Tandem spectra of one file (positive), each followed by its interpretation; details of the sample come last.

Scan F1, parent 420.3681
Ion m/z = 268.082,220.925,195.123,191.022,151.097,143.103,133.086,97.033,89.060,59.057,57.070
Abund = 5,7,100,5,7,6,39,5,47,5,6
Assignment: Composition C23H50NO5+; not identified further. This ion alone may not settle the call. (p = 0.93). tR 986 s.
Fragment ions: 57.070 = C4H9+ | 151.097 = C6H15O4+ | 195.123 = C8H19O5+

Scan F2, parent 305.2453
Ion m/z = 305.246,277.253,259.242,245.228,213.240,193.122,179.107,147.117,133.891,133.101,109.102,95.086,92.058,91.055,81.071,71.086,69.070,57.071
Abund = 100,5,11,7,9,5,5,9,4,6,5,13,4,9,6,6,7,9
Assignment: Composition C18H34NaO2+; not identified further. This ion alone may not settle the call. (p = 0.91). tR 977 s.
Fragment ions: 57.071 = C4H9+ | 69.070 = C5H9+ | 71.086 = C5H11+ | 81.071 = C6H9+ | 91.055 = C7H7+ | 95.086 = C7H11+ | 109.102 = C8H13+ (loss of C10H21NaO2) | 133.101 = C10H13+ (loss of C8H21NaO2) | 147.117 = C11H15+ (loss of C7H19NaO2) | 245.228 = C18H29+ (loss of H5NaO2) | 305.246 = C18H34NaO2+ (precursor)

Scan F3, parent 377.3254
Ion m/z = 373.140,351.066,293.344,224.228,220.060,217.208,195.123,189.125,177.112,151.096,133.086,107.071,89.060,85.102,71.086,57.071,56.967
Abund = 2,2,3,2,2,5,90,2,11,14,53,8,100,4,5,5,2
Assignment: Likely formula C21H44O5 ([M+H]+, ion C21H45O5+). Likely class: Organooxygen compounds. (p = 0.97). tR 984 s.
Fragment ions: 57.071 = C4H9+ | 71.086 = C5H11+ | 85.102 = C6H13+ | 107.071 = C4H11O3+ | 151.096 = C6H15O4+ | 195.123 = C8H19O5+ (loss of C13H26)
Possible structures for C21H44O5 [M+H]+ (probability): 0.46 2-[2-[2-(2-tridecoxyethoxy)ethoxy]ethoxy]ethanol, CCCCCCCCCCCCCOCCOCCOCCOCCO | 0.03 2-[2-[2-[2-(11-methyldodecoxy)ethoxy]ethoxy]ethoxy]ethanol, CC(C)CCCCCCCCCCOCCOCCOCCOCCO | 0.51 none of these

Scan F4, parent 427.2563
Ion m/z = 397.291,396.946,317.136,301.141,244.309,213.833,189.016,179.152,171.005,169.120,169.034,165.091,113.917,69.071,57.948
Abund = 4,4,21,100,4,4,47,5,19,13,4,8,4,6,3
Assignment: Composition C23H36N2NaO4+; not identified further. Likely class: Carboxylic acids and derivatives. This ion alone may not settle the call. (p = 0.94). tR 978 s.
Fragment ions: 69.071 = C5H9+ | 165.091 = C10H13O2+ | 169.120 = C8H18NaO2+ | 179.152 = C9H20N2Na+ | 189.016 = C8H6NaO4+ | 301.141 = C16H22NaO4+ (loss of C7H14N2)

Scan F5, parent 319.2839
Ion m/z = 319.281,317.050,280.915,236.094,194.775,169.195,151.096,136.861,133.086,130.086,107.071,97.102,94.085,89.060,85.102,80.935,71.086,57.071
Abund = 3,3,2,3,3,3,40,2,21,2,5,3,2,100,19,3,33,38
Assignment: Level 2: Triethylene Glycol Monododecyl Ether | C18H38O4 | [M+H]+ | CCCCCCCCCCCCOCCOCCOCCO Branching and double-bond position are not determined by this spectrum. tR 974 s.
Fragment ions: 57.071 = C4H9+ | 71.086 = C5H11+ | 85.102 = C6H13+ | 97.102 = C7H13+ | 107.071 = C4H11O3+ | 151.096 = C6H15O4+ (loss of C12H24)

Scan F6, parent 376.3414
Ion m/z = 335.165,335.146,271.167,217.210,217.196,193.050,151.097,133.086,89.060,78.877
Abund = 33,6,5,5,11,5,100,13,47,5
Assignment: Composition C21H46NO4+; not identified further. This ion alone may not settle the call. (p = 0.97). tR 984 s.
Fragment ions: 151.097 = C6H15O4+

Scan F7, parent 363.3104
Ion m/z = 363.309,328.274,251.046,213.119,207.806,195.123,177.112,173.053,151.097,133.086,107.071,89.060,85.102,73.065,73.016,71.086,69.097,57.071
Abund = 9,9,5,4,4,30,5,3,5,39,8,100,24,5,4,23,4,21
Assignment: Level 3: C20H42O5 | [M+H]+ | 3,6,9,12-Tetraoxatetracosan-1-ol or isomer | C(COCCCCCCCCCCCC)OCCOCCOCCO The spectrum does not place double bonds or branches. tR 976 s.
Fragment ions: 57.071 = C4H9+ | 71.086 = C5H11+ | 73.065 = C4H9O+ | 85.102 = C6H13+ | 107.071 = C4H11O3+ | 151.097 = C6H15O4+ | 195.123 = C8H19O5+ (loss of C12H24) | 363.309 = C20H43O5+ (precursor)

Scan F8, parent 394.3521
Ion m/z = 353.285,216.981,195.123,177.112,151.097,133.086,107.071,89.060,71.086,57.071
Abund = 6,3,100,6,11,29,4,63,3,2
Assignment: Likely formula C21H44O5 ([M+NH4]+, ion C21H48NO5+). Likely class: Organooxygen compounds. (p = 0.98). tR 985 s.
Fragment ions: 107.071 = C4H11O3+ | 151.097 = C6H15O4+ | 195.123 = C8H19O5+ (loss of C13H29N)
Possible structures for C21H44O5 [M+NH4]+ (probability): 0.13 2-[2-[2-(2-tridecoxyethoxy)ethoxy]ethoxy]ethanol, CCCCCCCCCCCCCOCCOCCOCCOCCO | 0.06 2-[2-[2-(2-tridecan-7-yloxyethoxy)ethoxy]ethoxy]ethanol, CCCCCCC(CCCCCC)OCCOCCOCCOCCO | 0.04 CCCCCCCCCCCC(C)OCCOCCOCCOCCO (in silico) | 0.77 none of these

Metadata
Instrument: Q Exactive
Run type: blank
Method: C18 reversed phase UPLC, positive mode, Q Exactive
Project: Massive Cotton pos gutcontent faeces
Repository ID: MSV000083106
